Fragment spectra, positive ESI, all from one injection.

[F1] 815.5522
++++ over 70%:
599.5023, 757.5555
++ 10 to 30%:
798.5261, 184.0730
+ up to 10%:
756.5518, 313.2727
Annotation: Unassigned. RT = 339 s

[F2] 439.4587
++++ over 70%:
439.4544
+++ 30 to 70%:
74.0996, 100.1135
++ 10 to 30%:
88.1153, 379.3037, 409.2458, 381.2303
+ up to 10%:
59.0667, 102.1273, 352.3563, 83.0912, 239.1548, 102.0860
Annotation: No annotation. RT = 318 s

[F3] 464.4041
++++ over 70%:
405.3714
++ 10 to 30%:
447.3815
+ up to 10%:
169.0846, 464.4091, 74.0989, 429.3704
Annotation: Ion C29H54NO3+, likely [M+NH4]+ of C29H50O3; structure open. Estimated probability 0.93. RT = 359 s.
Peak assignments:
  464.4091 C29H54NO3+ precursor
  447.3815 C29H51O3+ loss of NH3
  405.3714 C27H49O2+ loss of C2H5NO
  169.0846 C9H13O3+

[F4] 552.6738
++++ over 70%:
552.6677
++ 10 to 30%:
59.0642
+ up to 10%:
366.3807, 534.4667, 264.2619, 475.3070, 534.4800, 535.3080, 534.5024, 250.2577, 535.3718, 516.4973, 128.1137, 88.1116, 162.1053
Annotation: Unassigned. RT = 321 s

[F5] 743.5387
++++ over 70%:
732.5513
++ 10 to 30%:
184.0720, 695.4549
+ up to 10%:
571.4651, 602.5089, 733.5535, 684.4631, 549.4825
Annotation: Unknown. RT = 361 s

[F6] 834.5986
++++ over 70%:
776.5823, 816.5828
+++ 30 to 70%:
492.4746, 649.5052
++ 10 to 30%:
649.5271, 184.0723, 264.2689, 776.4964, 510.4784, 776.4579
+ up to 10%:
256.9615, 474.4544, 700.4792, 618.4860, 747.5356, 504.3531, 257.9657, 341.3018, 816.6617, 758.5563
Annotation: No annotation. RT = 309 s

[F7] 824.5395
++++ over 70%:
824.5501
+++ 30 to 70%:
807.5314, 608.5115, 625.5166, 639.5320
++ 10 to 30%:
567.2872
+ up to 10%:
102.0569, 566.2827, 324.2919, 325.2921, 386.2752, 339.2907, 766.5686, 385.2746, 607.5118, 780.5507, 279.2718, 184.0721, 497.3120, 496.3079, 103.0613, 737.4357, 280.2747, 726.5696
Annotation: Lipid: PS 39:5 (C45H78NO10P, [M+H]+). RT = 344 s.
Peak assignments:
  824.5501 C45H79NO10P+ precursor
  780.5507 C44H79NO8P+ loss of CO2
  385.2746 C25H37O3+
  339.2907 C21H39O3+

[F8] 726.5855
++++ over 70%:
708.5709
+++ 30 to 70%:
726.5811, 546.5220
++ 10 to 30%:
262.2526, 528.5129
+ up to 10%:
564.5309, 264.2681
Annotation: Unassigned. RT = 377 s

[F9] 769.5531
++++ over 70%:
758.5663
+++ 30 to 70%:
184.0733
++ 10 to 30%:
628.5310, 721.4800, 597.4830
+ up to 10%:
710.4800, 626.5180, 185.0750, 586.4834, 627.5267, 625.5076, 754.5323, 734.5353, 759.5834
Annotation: Not annotated. RT = 371 s

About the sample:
Species: Homo sapiens
Genotype: ACADM knockdown (shACADM4)
Strain: GSC 8-11
Material: cultured cells
Study: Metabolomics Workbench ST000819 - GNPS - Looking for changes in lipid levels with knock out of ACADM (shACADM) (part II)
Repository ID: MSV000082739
